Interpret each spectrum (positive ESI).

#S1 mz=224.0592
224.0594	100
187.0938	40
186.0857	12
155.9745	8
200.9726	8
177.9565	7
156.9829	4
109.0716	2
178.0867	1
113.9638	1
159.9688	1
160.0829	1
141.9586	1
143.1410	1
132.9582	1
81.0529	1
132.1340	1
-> Not annotated. Retention time: 0.9 min.

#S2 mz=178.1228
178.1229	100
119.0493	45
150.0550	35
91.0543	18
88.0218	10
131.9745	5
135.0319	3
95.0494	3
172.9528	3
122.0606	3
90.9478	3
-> Composition C11H16NO+; not identified further. Estimated probability 1.00. Retention time: 1.2 min.
Annotated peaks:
- 91.0543: C7H7+
- 95.0494: C6H7O+
- 119.0493: C8H7O+
- 122.0606: C7H8NO+
- 178.1229: precursor
Chance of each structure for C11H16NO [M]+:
- [(E)-2-(4-hydroxyphenyl)ethenyl]-trimethylazanium, C[N+](C)(C)C=Cc1ccc(O)cc1 0.12
- trimethyl(phenacyl)azanium, C[N+](C)(C)CC(=O)c1ccccc1 0.10
- trimethyl-(4-methylbenzoyl)azanium, Cc1ccc(C(=O)[N+](C)(C)C)cc1 0.06
- (2-formylphenyl)methyl-trimethylazanium, C[N+](C)(C)Cc1ccccc1C=O 0.05
- something else 0.67

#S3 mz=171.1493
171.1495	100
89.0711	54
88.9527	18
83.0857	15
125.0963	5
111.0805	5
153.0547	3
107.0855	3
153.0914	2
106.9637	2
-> Ion C9H19N2O+, likely [M+H]+ of C9H18N2O; structure open. Estimated probability 0.91. Retention time: 1.0 min.
Annotated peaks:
- 83.0857: C6H11+
- 89.0711: C3H9N2O+
- 107.0855: C8H11+
- 111.0805: C7H11O+
- 125.0963: C8H13O+
- 171.1495: precursor
Chance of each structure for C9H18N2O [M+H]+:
- 2-amino-N-cyclohexylpropanamide, CC(N)C(=O)NC1CCCCC1 0.04
- 2-(methylamino)-N-(1-methylcyclopentyl)acetamide, CNCC(=O)NC1(C)CCCC1 0.04
- 1-Cyclohexyl-3-ethylurea, CCNC(=O)NC1CCCCC1 0.04
- something else 0.88

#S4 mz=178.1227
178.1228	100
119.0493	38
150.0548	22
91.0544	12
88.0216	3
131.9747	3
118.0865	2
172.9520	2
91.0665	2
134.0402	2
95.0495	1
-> Composition C11H16NO+; not identified further. Estimated probability 1.00. Retention time: 1.5 min.
Annotated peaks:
- 91.0544: C7H7+
- 119.0493: C8H7O+
- 178.1228: precursor
Chance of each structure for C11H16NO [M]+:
- [(E)-2-(4-hydroxyphenyl)ethenyl]-trimethylazanium, C[N+](C)(C)C=Cc1ccc(O)cc1 0.12
- trimethyl(phenacyl)azanium, C[N+](C)(C)CC(=O)c1ccccc1 0.10
- trimethyl-(4-methylbenzoyl)azanium, Cc1ccc(C(=O)[N+](C)(C)C)cc1 0.06
- (2-formylphenyl)methyl-trimethylazanium, C[N+](C)(C)Cc1ccccc1C=O 0.05
- something else 0.67

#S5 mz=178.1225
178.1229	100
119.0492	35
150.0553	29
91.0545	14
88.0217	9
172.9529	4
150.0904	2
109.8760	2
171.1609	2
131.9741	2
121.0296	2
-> Composition C11H16NO+; not identified further. Possibly formed in the source. Estimated probability 0.97. Retention time: 1.3 min.
Annotated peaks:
- 91.0545: C7H7+
- 119.0492: C8H7O+
- 178.1229: precursor

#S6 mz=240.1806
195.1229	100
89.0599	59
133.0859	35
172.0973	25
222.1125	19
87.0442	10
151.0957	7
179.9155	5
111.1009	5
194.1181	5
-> Ion C10H26NO5+, likely [M+NH4]+ of C10H22O5; structure open. Class: Organooxygen compounds. Estimated probability 0.91. Retention time: 1.1 min.
Annotated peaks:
- 87.0442: C4H7O2+
- 89.0599: C4H9O2+
- 151.0957: C6H15O4+
- 195.1229: C8H19O5+
Chance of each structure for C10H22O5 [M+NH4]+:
- 3,6,9,12-Tetraoxatetradecan-1-ol, CCOCCOCCOCCOCCO 0.43
- something else 0.57

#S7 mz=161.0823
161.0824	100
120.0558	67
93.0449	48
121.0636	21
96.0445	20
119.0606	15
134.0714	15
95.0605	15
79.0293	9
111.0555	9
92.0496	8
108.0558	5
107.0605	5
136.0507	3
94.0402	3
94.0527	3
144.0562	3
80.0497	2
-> Composition C8H9N4+; not identified further. Estimated probability 1.00. Retention time: 0.1 min.
Annotated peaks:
- 79.0293: C4H3N2+
- 92.0496: C6H6N+
- 93.0449: C5H5N2+
- 94.0402: C4H4N3+
- 95.0605: C5H7N2+
- 107.0605: C6H7N2+
- 108.0558: C5H6N3+
- 119.0606: C7H7N2+
- 120.0558: C6H6N3+
- 121.0636: C6H7N3+•
- 134.0714: C7H8N3+
- 161.0824: precursor

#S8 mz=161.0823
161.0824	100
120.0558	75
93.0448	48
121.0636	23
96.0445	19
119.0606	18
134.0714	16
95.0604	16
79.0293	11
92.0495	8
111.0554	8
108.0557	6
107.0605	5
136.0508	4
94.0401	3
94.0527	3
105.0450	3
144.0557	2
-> Composition C8H9N4+; not identified further. Estimated probability 1.00. Retention time: 0.4 min.
Annotated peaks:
- 79.0293: C4H3N2+
- 92.0495: C6H6N+
- 93.0448: C5H5N2+
- 94.0401: C4H4N3+
- 95.0604: C5H7N2+
- 107.0605: C6H7N2+
- 108.0557: C5H6N3+
- 119.0606: C7H7N2+
- 120.0558: C6H6N3+
- 121.0636: C6H7N3+•
- 134.0714: C7H8N3+
- 161.0824: precursor

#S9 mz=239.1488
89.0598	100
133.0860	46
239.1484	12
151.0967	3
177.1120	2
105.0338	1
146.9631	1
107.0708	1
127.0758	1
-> Composition C10H23O6+; not identified further. Class: Organooxygen compounds. Possibly formed in the source. Estimated probability 1.00. Retention time: 1.0 min.
Annotated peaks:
- 89.0598: C4H9O2+
- 133.0860: C6H13O3+
- 239.1484: precursor

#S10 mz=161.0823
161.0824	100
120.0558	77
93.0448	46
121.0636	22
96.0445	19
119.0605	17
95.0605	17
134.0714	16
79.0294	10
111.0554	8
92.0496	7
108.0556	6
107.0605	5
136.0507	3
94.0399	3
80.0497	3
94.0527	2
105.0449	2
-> Composition C8H9N4+; not identified further. Estimated probability 1.00. Retention time: 0.5 min.
Annotated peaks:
- 79.0294: C4H3N2+
- 92.0496: C6H6N+
- 93.0448: C5H5N2+
- 95.0605: C5H7N2+
- 107.0605: C6H7N2+
- 108.0556: C5H6N3+
- 119.0605: C7H7N2+
- 120.0558: C6H6N3+
- 121.0636: C6H7N3+•
- 134.0714: C7H8N3+
- 161.0824: precursor

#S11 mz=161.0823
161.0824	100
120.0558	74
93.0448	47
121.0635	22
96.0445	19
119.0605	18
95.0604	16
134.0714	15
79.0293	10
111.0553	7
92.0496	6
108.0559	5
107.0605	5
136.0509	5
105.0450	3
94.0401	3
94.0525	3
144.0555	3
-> Composition C8H9N4+; not identified further. Estimated probability 1.00. Retention time: 0.2 min.
Annotated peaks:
- 79.0293: C4H3N2+
- 92.0496: C6H6N+
- 93.0448: C5H5N2+
- 95.0604: C5H7N2+
- 107.0605: C6H7N2+
- 108.0559: C5H6N3+
- 119.0605: C7H7N2+
- 120.0558: C6H6N3+
- 121.0635: C6H7N3+•
- 134.0714: C7H8N3+
- 161.0824: precursor

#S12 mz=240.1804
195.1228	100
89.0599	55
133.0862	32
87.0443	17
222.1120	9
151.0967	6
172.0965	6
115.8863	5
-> Ion C10H26NO5+, likely [M+NH4]+ of C10H22O5; structure open. Estimated probability 0.93. Retention time: 0.8 min.
Annotated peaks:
- 87.0443: C4H7O2+
- 89.0599: C4H9O2+
- 151.0967: C6H15O4+
- 195.1228: C8H19O5+
Chance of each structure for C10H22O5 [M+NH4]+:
- 3,6,9,12-Tetraoxatetradecan-1-ol, CCOCCOCCOCCOCCO 0.43
- something else 0.57

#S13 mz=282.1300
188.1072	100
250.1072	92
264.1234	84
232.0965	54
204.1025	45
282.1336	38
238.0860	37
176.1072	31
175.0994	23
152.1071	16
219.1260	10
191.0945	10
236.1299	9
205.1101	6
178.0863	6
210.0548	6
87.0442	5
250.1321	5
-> No confident match or formula. Retention time: 1.5 min.

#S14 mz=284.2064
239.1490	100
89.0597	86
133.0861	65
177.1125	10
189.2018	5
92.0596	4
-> Ion C12H30NO6+, likely [M+NH4]+ of C12H26O6; structure open. Class: Organooxygen compounds. Estimated probability 0.92. Retention time: 0.9 min.
Annotated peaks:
- 89.0597: C4H9O2+
- 133.0861: C6H13O3+
- 239.1490: C10H23O6+
Chance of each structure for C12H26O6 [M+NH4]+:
- 3,6,9,12,15-Pentaoxaheptadecan-1-ol, CCOCCOCCOCCOCCOCCO 0.40
- something else 0.60

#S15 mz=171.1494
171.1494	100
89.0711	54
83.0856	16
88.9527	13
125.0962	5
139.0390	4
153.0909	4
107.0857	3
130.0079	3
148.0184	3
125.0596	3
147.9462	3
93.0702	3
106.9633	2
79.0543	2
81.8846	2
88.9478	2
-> Ion C9H19N2O+, likely [M+H]+ of C9H18N2O; structure open. Estimated probability 0.94. Retention time: 0.8 min.
Annotated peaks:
- 79.0543: C6H7+
- 83.0856: C6H11+
- 89.0711: C3H9N2O+
- 93.0702: C7H9+
- 107.0857: C8H11+
- 125.0962: C8H13O+
- 171.1494: precursor

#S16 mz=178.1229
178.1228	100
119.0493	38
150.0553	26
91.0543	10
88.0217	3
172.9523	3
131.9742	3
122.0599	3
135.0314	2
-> Composition C11H16NO+; not identified further. Estimated probability 1.00. Retention time: 1.4 min.
Annotated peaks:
- 91.0543: C7H7+
- 119.0493: C8H7O+
- 122.0599: C7H8NO+
- 178.1228: precursor
Chance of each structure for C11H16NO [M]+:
- [(E)-2-(4-hydroxyphenyl)ethenyl]-trimethylazanium, C[N+](C)(C)C=Cc1ccc(O)cc1 0.12
- trimethyl(phenacyl)azanium, C[N+](C)(C)CC(=O)c1ccccc1 0.10
- trimethyl-(4-methylbenzoyl)azanium, Cc1ccc(C(=O)[N+](C)(C)C)cc1 0.06
- (2-formylphenyl)methyl-trimethylazanium, C[N+](C)(C)Cc1ccccc1C=O 0.05
- something else 0.67

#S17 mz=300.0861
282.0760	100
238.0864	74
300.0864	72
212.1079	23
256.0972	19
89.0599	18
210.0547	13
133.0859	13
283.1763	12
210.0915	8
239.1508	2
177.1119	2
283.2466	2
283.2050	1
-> Ion C16H14NO5+, likely [M+H]+ of C16H13NO5; structure open. Estimated probability 0.89. Retention time: 0.9 min.
Annotated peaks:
- 210.0547: C13H8NO2+
- 210.0915: C14H12NO+
- 212.1079: C14H14NO+
- 238.0864: C15H12NO2+
- 256.0972: C15H14NO3+
- 282.0760: C16H12NO4+
- 300.0864: precursor

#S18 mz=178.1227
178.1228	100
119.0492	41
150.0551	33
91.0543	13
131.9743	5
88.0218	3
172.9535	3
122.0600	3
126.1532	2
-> Composition C11H16NO+; not identified further. Estimated probability 1.00. Retention time: 1.0 min.
Annotated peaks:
- 91.0543: C7H7+
- 119.0492: C8H7O+
- 122.0600: C7H8NO+
- 178.1228: precursor
Chance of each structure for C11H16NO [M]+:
- [(E)-2-(4-hydroxyphenyl)ethenyl]-trimethylazanium, C[N+](C)(C)C=Cc1ccc(O)cc1 0.12
- trimethyl(phenacyl)azanium, C[N+](C)(C)CC(=O)c1ccccc1 0.10
- trimethyl-(4-methylbenzoyl)azanium, Cc1ccc(C(=O)[N+](C)(C)C)cc1 0.06
- (2-formylphenyl)methyl-trimethylazanium, C[N+](C)(C)Cc1ccccc1C=O 0.05
- something else 0.67

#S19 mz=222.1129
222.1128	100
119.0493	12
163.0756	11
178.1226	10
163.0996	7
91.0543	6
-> Ion C12H16NO3+, likely [M+H]+ of C12H15NO3; structure open. Estimated probability 0.93. Retention time: 1.3 min.
Annotated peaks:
- 91.0543: C7H7+
- 119.0493: C8H7O+
- 163.0756: C10H11O2+
- 163.0996: C10H13NO+•
- 178.1226: C11H16NO+
- 222.1128: precursor
Chance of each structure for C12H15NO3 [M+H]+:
- CCOC(=O)CNC(=O)c1cccc(C)c1 0.28
- something else 0.72

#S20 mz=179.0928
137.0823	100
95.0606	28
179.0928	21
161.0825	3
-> Ion C8H11N4O+, likely [M+H]+ of C8H10N4O; structure open. Estimated probability 0.91. Retention time: 0.4 min.
Annotated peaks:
- 95.0606: C5H7N2+
- 137.0823: C6H9N4+
- 179.0928: precursor

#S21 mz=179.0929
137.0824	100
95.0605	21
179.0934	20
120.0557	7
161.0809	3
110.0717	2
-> Ion C8H11N4O+, likely [M+H]+ of C8H10N4O; structure open. Estimated probability 0.91. Retention time: 0.2 min.
Annotated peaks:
- 95.0605: C5H7N2+
- 120.0557: C6H6N3+
- 137.0824: C6H9N4+
- 179.0934: precursor

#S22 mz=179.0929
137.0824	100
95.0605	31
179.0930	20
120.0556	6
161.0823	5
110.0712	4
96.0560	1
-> Composition C8H11N4O+; not identified further. Estimated probability 1.00. Retention time: 0.1 min.
Annotated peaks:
- 95.0605: C5H7N2+
- 110.0712: C5H8N3+
- 120.0556: C6H6N3+
- 137.0824: C6H9N4+
- 161.0823: C8H9N4+
- 179.0930: precursor

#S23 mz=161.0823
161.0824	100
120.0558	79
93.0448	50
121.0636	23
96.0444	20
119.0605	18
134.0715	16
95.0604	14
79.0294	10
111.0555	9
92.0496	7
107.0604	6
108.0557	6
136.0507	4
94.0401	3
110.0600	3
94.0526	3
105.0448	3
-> Composition C8H9N4+; not identified further. Estimated probability 1.00. Retention time: 0.3 min.
Annotated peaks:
- 79.0294: C4H3N2+
- 92.0496: C6H6N+
- 93.0448: C5H5N2+
- 95.0604: C5H7N2+
- 107.0604: C6H7N2+
- 108.0557: C5H6N3+
- 119.0605: C7H7N2+
- 120.0558: C6H6N3+
- 121.0636: C6H7N3+•
- 134.0715: C7H8N3+
- 161.0824: precursor

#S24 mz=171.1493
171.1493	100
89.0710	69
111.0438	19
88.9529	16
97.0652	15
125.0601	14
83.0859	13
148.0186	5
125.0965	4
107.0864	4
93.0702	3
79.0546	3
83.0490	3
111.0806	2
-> Ion C9H19N2O+, likely [M+H]+ of C9H18N2O; structure open. Estimated probability 0.95. Retention time: 0.9 min.
Annotated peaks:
- 83.0859: C6H11+
- 89.0710: C3H9N2O+
- 93.0702: C7H9+
- 97.0652: C6H9O+
- 107.0864: C8H11+
- 125.0965: C8H13O+
- 171.1493: precursor

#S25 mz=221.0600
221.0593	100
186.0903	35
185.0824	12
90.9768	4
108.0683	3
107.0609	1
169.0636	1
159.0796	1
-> Ion C10H10ClN4+, likely [M+H]+ of C10H9ClN4; structure open. Estimated probability 0.98. Retention time: 1.0 min.
Annotated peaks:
- 185.0824: C10H9N4+
- 186.0903: C10H10N4+•
- 221.0593: precursor
Chance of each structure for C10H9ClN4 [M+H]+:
- 4-N-(6-chloropyridazin-3-yl)benzene-1,4-diamine, Nc1ccc(Nc2ccc(Cl)nn2)cc1 0.29
- 4-N-(5-chloropyrimidin-2-yl)benzene-1,4-diamine, Nc1ccc(Nc2ncc(Cl)cn2)cc1 0.04
- Nc1ccc(Nc2nccc(Cl)n2)cc1 (in silico) 0.03
- something else 0.64

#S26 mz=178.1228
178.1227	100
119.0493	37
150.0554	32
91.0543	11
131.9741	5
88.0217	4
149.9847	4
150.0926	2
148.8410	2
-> Composition C11H16NO+; not identified further. Estimated probability 1.00. Retention time: 1.0 min.
Annotated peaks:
- 91.0543: C7H7+
- 119.0493: C8H7O+
- 178.1227: precursor
Chance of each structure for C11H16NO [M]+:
- [(E)-2-(4-hydroxyphenyl)ethenyl]-trimethylazanium, C[N+](C)(C)C=Cc1ccc(O)cc1 0.12
- trimethyl(phenacyl)azanium, C[N+](C)(C)CC(=O)c1ccccc1 0.10
- trimethyl-(4-methylbenzoyl)azanium, Cc1ccc(C(=O)[N+](C)(C)C)cc1 0.06
- (2-formylphenyl)methyl-trimethylazanium, C[N+](C)(C)Cc1ccccc1C=O 0.05
- something else 0.67

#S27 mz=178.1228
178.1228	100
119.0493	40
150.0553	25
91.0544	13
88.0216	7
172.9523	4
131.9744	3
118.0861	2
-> Composition C11H16NO+; not identified further. Estimated probability 1.00. Retention time: 1.6 min.
Annotated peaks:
- 91.0544: C7H7+
- 119.0493: C8H7O+
- 178.1228: precursor
Chance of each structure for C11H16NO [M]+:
- [(E)-2-(4-hydroxyphenyl)ethenyl]-trimethylazanium, C[N+](C)(C)C=Cc1ccc(O)cc1 0.12
- trimethyl(phenacyl)azanium, C[N+](C)(C)CC(=O)c1ccccc1 0.10
- trimethyl-(4-methylbenzoyl)azanium, Cc1ccc(C(=O)[N+](C)(C)C)cc1 0.06
- (2-formylphenyl)methyl-trimethylazanium, C[N+](C)(C)Cc1ccccc1C=O 0.05
- something else 0.67

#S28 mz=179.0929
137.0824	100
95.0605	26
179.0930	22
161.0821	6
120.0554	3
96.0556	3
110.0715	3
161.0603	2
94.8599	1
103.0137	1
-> Composition C8H11N4O+; not identified further. Estimated probability 1.00. Retention time: 0.1 min.
Annotated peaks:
- 95.0605: C5H7N2+
- 137.0824: C6H9N4+
- 161.0821: C8H9N4+
- 179.0930: precursor

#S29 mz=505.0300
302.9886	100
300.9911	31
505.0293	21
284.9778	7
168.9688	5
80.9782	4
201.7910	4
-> No confident match or formula. Retention time: 0.9 min.

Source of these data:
Instrument: Q-Exactive
Preparation in this study: Q-Exactive LC-MS/MS with collision energy 15 or stepped; HPLC fractions of extract re-analysed.
Run type: pooled QC
Title: Methylobacter Natural Product Discovery
